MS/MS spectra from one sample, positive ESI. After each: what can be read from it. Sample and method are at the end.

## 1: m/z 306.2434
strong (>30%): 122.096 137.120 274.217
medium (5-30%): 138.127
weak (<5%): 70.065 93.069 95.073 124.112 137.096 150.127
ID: The ion is C19H32NO2+. (p = 1.00). RT = 6.9 min.
Assigned peaks: 93.069 C7H9+; 122.096 C8H12N+; 138.127 C9H16N+; 274.217 C18H28NO+ (CH4O lost)

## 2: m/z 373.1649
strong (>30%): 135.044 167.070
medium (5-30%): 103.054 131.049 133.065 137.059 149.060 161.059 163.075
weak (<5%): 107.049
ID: The ion is C21H25O6+. (p = 1.00). RT = 7.0 min.
Assigned peaks: 103.054 C8H7+; 107.049 C7H7O+; 131.049 C9H7O+; 133.065 C9H9O+; 135.044 C8H7O2+; 137.059 C8H9O2+; 149.060 C9H9O2+; 161.059 C10H9O2+; 163.075 C10H11O2+; 167.070 C9H11O3+

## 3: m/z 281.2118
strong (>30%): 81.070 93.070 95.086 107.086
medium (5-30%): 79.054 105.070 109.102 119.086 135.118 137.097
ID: The ion is C17H29O3+. (p = 1.00). RT = 7.7 min.
Assigned peaks: 79.054 C6H7+; 81.070 C6H9+; 93.070 C7H9+; 95.086 C7H11+; 105.070 C8H9+; 107.086 C8H11+; 109.102 C8H13+; 119.086 C9H11+

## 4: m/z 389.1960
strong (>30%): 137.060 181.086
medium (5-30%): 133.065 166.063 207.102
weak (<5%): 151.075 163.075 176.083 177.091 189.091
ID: The ion is C22H29O6+. (p = 1.00). RT = 6.5 min.
Assigned peaks: 133.065 C9H9O+; 137.060 C8H9O2+; 151.075 C9H11O2+; 163.075 C10H11O2+; 166.063 C9H10O3+•; 177.091 C11H13O2+; 181.086 C10H13O3+; 189.091 C12H13O2+; 207.102 C12H15O3+

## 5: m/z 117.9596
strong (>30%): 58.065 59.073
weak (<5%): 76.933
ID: Unknown. RT = 6.9 min

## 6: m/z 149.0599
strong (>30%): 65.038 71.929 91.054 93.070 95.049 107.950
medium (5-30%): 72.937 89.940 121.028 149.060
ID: The ion is C9H9O2+. (p = 1.00). RT = 7.8 min.
Assigned peaks: 65.038 C5H5+ (C4H4O2 lost); 91.054 C7H7+ (C2H2O2 lost); 93.070 C7H9+ (C2O2 lost); 95.049 C6H7O+ (C3H2O lost); 121.028 C7H5O2+ (C2H4 lost); 149.060 C9H9O2+ (precursor)

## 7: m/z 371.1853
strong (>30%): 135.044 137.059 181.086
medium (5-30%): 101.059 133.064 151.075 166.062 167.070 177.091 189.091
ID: The ion is C22H27O5+. (p = 1.00). RT = 6.5 min.
Structure candidates for C22H28O6 [M+H-H2O]+, most likely first: COc1cc(CC2COCC2Cc2cc(OC)c(OC)c(OC)c2)ccc1O: 0.10; none of these: 0.90
Assigned peaks: 101.059 C5H9O2+; 133.064 C9H9O+; 135.044 C8H7O2+; 137.059 C8H9O2+; 151.075 C9H11O2+; 166.062 C9H10O3+•; 167.070 C9H11O3+; 177.091 C11H13O2+; 181.086 C10H13O3+; 189.091 C12H13O2+

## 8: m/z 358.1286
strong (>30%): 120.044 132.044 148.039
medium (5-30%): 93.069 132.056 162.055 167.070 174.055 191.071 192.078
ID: C19H20NO6+; most likely C19H19NO6 as [M+H]+. No structure assigned. (p = 0.92). RT = 7.0 min.
Assigned peaks: 93.069 C7H9+; 120.044 C7H6NO+; 132.044 C8H6NO+; 148.039 C8H6NO2+; 162.055 C9H8NO2+; 167.070 C9H11O3+; 174.055 C10H8NO2+; 191.071 C11H11O3+; 192.078 C11H12O3+•

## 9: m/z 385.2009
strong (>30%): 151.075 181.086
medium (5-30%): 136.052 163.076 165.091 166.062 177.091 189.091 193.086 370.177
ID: Ion formula probably C23H29O5+. (p = 0.87). RT = 7.3 min.
Assigned peaks: 151.075 C9H11O2+; 163.076 C10H11O2+; 165.091 C10H13O2+; 166.062 C9H10O3+•; 177.091 C11H13O2+; 181.086 C10H13O3+; 189.091 C12H13O2+; 193.086 C11H13O3+

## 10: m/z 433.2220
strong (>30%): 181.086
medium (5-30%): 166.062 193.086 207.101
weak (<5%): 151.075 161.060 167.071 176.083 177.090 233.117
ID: Level 3: related to the [M+H]+ ion of Methyl 2,2'-di-O-methylstenosporate, CCCCCc1cc(OC(=O)c2c(CCC)cc(OC)cc2OC)cc(OC)c1C(=O)OC, with -C2H2 (-26.0157 Da). Likely C24H32O7, observed as [M+H]+. The link is tentative. RT = 7.4 min.
Assigned peaks: 151.075 C9H11O2+; 161.060 C10H9O2+; 166.062 C9H10O3+•; 181.086 C10H13O3+; 207.101 C12H15O3+

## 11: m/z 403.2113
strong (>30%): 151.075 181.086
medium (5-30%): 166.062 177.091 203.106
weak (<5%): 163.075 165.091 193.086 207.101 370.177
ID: C23H31O6+; most likely C23H30O6 as [M+H]+. No structure assigned. (p = 0.91). RT = 7.3 min.
Structure candidates, most likely first: COc1ccc(CC2COCC2Cc2cc(OC)c(OC)c(OC)c2)cc1OC as [M+H]+ (in silico): 0.21; COc1ccc(CC(CO)C(CO)Cc2cc(OC)c(OC)c(OC)c2)cc1OC as [M+H-H2O]+: 0.04; none of these: 0.75
Assigned peaks: 151.075 C9H11O2+; 165.091 C10H13O2+; 166.062 C9H10O3+•; 177.091 C11H13O2+; 181.086 C10H13O3+; 193.086 C11H13O3+; 203.106 C13H15O2+; 207.101 C12H15O3+

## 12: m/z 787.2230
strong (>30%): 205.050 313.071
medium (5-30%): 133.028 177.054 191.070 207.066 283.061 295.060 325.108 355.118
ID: No annotation. RT = 6.6 min

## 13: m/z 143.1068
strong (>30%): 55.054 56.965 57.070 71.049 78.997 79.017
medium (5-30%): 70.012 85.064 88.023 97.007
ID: The ion is C8H15O2+. (p = 1.00). RT = 7.4 min.
Assigned peaks: 55.054 C4H7+ (C4H8O2 lost); 57.070 C4H9+ (C4H6O2 lost); 71.049 C4H7O+ (C4H8O lost); 85.064 C5H9O+ (C3H6O lost)

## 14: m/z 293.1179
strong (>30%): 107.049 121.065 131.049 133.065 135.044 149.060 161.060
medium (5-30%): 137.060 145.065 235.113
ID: The ion is C19H17O3+. (p = 0.99). RT = 7.7 min.
Assigned peaks: 107.049 C7H7O+; 121.065 C8H9O+; 131.049 C9H7O+; 133.065 C9H9O+; 135.044 C8H7O2+; 137.060 C8H9O2+; 145.065 C10H9O+; 149.060 C9H9O2+; 161.060 C10H9O2+

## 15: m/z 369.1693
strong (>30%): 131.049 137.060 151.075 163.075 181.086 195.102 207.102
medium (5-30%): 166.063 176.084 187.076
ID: The ion is C22H25O5+. (p = 0.98). RT = 7.3 min.
Assigned peaks: 131.049 C9H7O+; 137.060 C8H9O2+; 151.075 C9H11O2+; 163.075 C10H11O2+; 166.063 C9H10O3+•; 176.084 C11H12O2+•; 181.086 C10H13O3+; 187.076 C12H11O2+; 195.102 C11H15O3+; 207.102 C12H15O3+

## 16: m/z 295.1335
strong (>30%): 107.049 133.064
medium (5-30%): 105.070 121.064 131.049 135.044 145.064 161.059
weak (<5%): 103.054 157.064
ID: The ion is C19H19O3+. (p = 0.97). RT = 7.1 min.
Assigned peaks: 105.070 C8H9+; 107.049 C7H7O+; 121.064 C8H9O+; 131.049 C9H7O+; 133.064 C9H9O+; 135.044 C8H7O2+; 145.064 C10H9O+; 161.059 C10H9O2+

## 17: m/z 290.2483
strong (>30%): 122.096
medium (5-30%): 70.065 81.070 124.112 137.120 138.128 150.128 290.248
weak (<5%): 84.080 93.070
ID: Ion formula probably C19H32NO+. (p = 0.66). RT = 6.9 min.
Assigned peaks: 70.065 C4H8N+; 81.070 C6H9+; 84.080 C5H10N+; 122.096 C8H12N+; 124.112 C8H14N+; 138.128 C9H16N+; 150.128 C10H16N+; 290.248 C19H32NO+ (precursor)

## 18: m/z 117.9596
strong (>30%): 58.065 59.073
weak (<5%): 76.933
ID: No annotation. RT = 7.4 min

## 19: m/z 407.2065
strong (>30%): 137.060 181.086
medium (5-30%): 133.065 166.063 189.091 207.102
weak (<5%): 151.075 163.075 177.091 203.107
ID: C22H31O7+; most likely C22H30O7 as [M+H]+. No structure assigned. Likely class: Dibenzylbutane lignans. (p = 1.00). RT = 6.5 min.
Structure candidates for C22H30O7 [M+H]+, most likely first: COc1cc(CC(CO)C(CO)Cc2cc(OC)c(OC)c(OC)c2)ccc1O (in silico): 0.22; none of these: 0.78
Assigned peaks: 133.065 C9H9O+; 137.060 C8H9O2+; 151.075 C9H11O2+; 163.075 C10H11O2+; 166.063 C9H10O3+•; 181.086 C10H13O3+; 189.091 C12H13O2+; 207.102 C12H15O3+

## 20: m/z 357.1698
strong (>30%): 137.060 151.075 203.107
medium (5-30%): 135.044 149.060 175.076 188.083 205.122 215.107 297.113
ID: The ion is C21H25O5+. (p = 1.00). RT = 7.1 min.
Assigned peaks: 135.044 C8H7O2+; 137.060 C8H9O2+; 149.060 C9H9O2+; 151.075 C9H11O2+; 175.076 C11H11O2+; 188.083 C12H12O2+•; 203.107 C13H15O2+; 205.122 C13H17O2+

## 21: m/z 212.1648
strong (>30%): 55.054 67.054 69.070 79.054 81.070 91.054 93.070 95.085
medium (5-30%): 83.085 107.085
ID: The ion is C12H22NO2+. (p = 1.00). RT = 6.8 min.
Structure candidates, most likely first: 12-amino-12-oxododecanoic acid, NC(=O)CCCCCCCCCCC(=O)O as [M+H-H2O]+ (in silico): 0.06; azacyclotridecane-2,13-dione, O=C1CCCCCCCCCCC(=O)N1 as [M+H]+: 0.06; none of these: 0.88
Assigned peaks: 55.054 C4H7+; 67.054 C5H7+; 69.070 C5H9+; 79.054 C6H7+; 81.070 C6H9+; 83.085 C6H11+; 91.054 C7H7+; 93.070 C7H9+; 95.085 C7H11+; 107.085 C8H11+

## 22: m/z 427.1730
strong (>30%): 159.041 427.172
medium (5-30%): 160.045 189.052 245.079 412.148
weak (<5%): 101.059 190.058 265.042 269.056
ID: C22H28NaO7+; most likely C22H28O7 as [M+Na]+. No structure assigned. (p = 0.95). RT = 7.2 min.
Structure candidates for C22H28O7 [M+Na]+, most likely first: dihydroclusin, COc1cc(CC(CO)C(CO)Cc2ccc3c(c2)OCO3)cc(OC)c1OC: 0.44; none of these: 0.56
Assigned peaks: 101.059 C5H9O2+; 159.041 C8H8NaO2+; 189.052 C9H10NaO3+; 245.079 C12H14NaO4+; 412.148 C21H25NaO7+•; 427.172 C22H28NaO7+ (precursor)

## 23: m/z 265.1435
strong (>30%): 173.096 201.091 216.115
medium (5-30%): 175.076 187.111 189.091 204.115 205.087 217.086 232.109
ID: The ion is C15H21O4+. (p = 1.00). RT = 7.3 min.
Assigned peaks: 173.096 C12H13O+ (C3H8O3 lost); 175.076 C11H11O2+ (C4H10O2 lost); 187.111 C13H15O+ (C2H6O3 lost); 189.091 C12H13O2+ (C3H8O2 lost); 201.091 C13H13O2+ (C2H8O2 lost); 204.115 C13H16O2+•; 216.115 C14H16O2+•; 217.086 C13H13O3+ (C2H8O lost); 232.109 C14H16O3+•

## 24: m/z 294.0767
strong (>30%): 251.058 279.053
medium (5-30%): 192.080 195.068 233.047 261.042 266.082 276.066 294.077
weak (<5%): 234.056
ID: C17H12NO4+; most likely C17H11NO4 as [M+H]+. No structure assigned. (p = 0.99). RT = 7.1 min.
Assigned peaks: 192.080 C14H10N+; 251.058 C15H9NO3+•; 266.082 C16H12NO3+ (CO lost); 276.066 C17H10NO3+ (H2O lost); 279.053 C16H9NO4+•; 294.077 C17H12NO4+ (precursor)

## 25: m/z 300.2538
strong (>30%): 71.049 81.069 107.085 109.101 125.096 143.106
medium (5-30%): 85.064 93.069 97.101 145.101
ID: C17H34NO3+; most likely C17H30O3 as [M+NH4]+. No structure assigned. (p = 0.83). RT = 7.4 min.
Assigned peaks: 71.049 C4H7O+; 81.069 C6H9+; 85.064 C5H9O+; 93.069 C7H9+; 97.101 C7H13+; 107.085 C8H11+; 109.101 C8H13+; 125.096 C8H13O+; 143.106 C8H15O2+; 145.101 C11H13+

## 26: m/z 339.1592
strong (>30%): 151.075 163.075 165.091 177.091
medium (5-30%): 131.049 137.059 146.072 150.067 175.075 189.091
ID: The ion is C21H23O4+. (p = 0.99). RT = 7.2 min.
Assigned peaks: 131.049 C9H7O+; 137.059 C8H9O2+; 151.075 C9H11O2+; 163.075 C10H11O2+; 165.091 C10H13O2+; 175.075 C11H11O2+; 177.091 C11H13O2+; 189.091 C12H13O2+

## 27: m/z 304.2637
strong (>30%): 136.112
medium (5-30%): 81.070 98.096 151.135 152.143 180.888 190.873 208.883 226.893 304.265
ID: The ion is C20H34NO+. (p = 0.99). RT = 7.3 min.
Assigned peaks: 81.070 C6H9+; 98.096 C6H12N+; 136.112 C9H14N+; 152.143 C10H18N+; 304.265 C20H34NO+ (precursor)

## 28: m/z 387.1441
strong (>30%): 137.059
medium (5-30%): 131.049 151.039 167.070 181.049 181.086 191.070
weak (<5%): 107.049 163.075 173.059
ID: The ion is C21H23O7+. (p = 1.00). RT = 6.9 min.
Assigned peaks: 131.049 C9H7O+; 137.059 C8H9O2+; 151.039 C8H7O3+; 163.075 C10H11O2+; 167.070 C9H11O3+; 173.059 C11H9O2+; 181.049 C9H9O4+; 181.086 C10H13O3+; 191.070 C11H11O3+

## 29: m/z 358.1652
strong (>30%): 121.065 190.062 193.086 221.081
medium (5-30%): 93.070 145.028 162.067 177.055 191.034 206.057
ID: The ion is C20H24NO5+. Likely class: Cinnamic acids and derivatives. (p = 1.00). RT = 6.8 min.
Assigned peaks: 93.070 C7H9+; 121.065 C8H9O+; 145.028 C9H5O2+; 177.055 C10H9O3+; 190.062 C11H10O3+•; 191.034 C10H7O4+; 193.086 C11H13O3+; 206.057 C11H10O4+•; 221.081 C12H13O4+

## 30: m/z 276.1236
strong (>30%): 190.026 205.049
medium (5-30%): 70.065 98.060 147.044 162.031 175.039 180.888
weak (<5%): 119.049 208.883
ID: C15H18NO4+; most likely C15H17NO4 as [M+H]+. No structure assigned. (p = 0.99). RT = 7.5 min.
Structure candidates for C15H17NO4 [M+H]+, most likely first: COc1cc2c(cc1C=CC(=O)N1CCCC1)OCO2: 0.49; COc1cc(C=CC(=O)N2CCCC2)cc2c1OCO2: 0.05; none of these: 0.46
Assigned peaks: 70.065 C4H8N+; 98.060 C5H8NO+; 147.044 C9H7O2+; 175.039 C10H7O3+; 190.026 C10H6O4+•; 205.049 C11H9O4+ (C4H9N lost)

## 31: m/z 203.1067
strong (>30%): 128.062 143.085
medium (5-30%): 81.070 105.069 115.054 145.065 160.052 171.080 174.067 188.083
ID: The ion is C13H15O2+. (p = 0.99). RT = 7.2 min.
Assigned peaks: 81.070 C6H9+; 105.069 C8H9+ (C5H6O2 lost); 115.054 C9H7+ (C4H8O2 lost); 128.062 C10H8+•; 143.085 C11H11+ (C2H4O2 lost); 145.065 C10H9O+ (C3H6O lost); 160.052 C10H8O2+•; 171.080 C12H11O+ (CH4O lost); 174.067 C11H10O2+•; 188.083 C12H12O2+•

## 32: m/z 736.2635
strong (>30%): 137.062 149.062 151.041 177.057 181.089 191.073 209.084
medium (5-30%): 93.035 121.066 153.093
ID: No confident match or formula. RT = 6.8 min

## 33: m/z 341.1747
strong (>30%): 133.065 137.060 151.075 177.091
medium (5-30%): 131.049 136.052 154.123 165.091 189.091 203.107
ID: The ion is C21H25O4+. (p = 1.00). RT = 6.5 min.
Assigned peaks: 131.049 C9H7O+; 133.065 C9H9O+; 136.052 C8H8O2+•; 137.060 C8H9O2+; 151.075 C9H11O2+; 165.091 C10H13O2+; 177.091 C11H13O2+; 189.091 C12H13O2+

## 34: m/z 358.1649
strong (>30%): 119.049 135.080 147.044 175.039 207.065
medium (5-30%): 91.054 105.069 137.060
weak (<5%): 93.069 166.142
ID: The ion is C20H24NO5+. (p = 1.00). RT = 7.4 min.
Assigned peaks: 91.054 C7H7+; 93.069 C7H9+; 105.069 C8H9+; 119.049 C8H7O+; 135.080 C9H11O+; 137.060 C8H9O2+; 147.044 C9H7O2+; 175.039 C10H7O3+; 207.065 C11H11O4+

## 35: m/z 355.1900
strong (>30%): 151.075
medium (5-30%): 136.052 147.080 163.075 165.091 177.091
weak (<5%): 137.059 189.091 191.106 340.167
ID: The ion is C22H27O4+. (p = 0.99). RT = 7.3 min.
Assigned peaks: 136.052 C8H8O2+•; 137.059 C8H9O2+; 147.080 C10H11O+; 151.075 C9H11O2+; 163.075 C10H11O2+; 165.091 C10H13O2+; 177.091 C11H13O2+; 189.091 C12H13O2+

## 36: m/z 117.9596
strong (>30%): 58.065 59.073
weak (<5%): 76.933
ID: Unassigned. RT = 7.0 min

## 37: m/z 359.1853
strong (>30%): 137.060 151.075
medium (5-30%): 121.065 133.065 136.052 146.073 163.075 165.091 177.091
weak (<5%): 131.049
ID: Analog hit: Secoisolariciresinol | COc1cc(CC(CO)C(CO)Cc2ccc(O)c(OC)c2)ccc1O | [M+H-H2O]+ | delta +14.0157 | +CH2. Ion formula C21H27O5+. Probably one more CH2 (methylated form or homolog); the site is not known. The formula is firmer than the structure. RT = 6.5 min.
Assigned peaks: 121.065 C8H9O+; 131.049 C9H7O+; 133.065 C9H9O+; 137.060 C8H9O2+; 151.075 C9H11O2+; 163.075 C10H11O2+; 165.091 C10H13O2+; 177.091 C11H13O2+

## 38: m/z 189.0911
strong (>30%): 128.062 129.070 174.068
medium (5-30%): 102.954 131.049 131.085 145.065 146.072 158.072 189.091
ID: The ion is C12H13O2+. (p = 1.00). RT = 7.5 min.
Assigned peaks: 128.062 C10H8+•; 129.070 C10H9+ (C2H4O2 lost); 131.049 C9H7O+ (C3H6O lost); 131.085 C10H11+ (C2H2O2 lost); 145.065 C10H9O+ (C2H4O lost); 146.072 C10H10O+•; 158.072 C11H10O+•; 174.068 C11H10O2+•; 189.091 C12H13O2+ (precursor)

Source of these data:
Species: Piper nigrum
Study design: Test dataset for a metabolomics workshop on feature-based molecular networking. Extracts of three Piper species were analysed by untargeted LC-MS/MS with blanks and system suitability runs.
Method: Orbitrap ID-X, LC-MS/MS
Data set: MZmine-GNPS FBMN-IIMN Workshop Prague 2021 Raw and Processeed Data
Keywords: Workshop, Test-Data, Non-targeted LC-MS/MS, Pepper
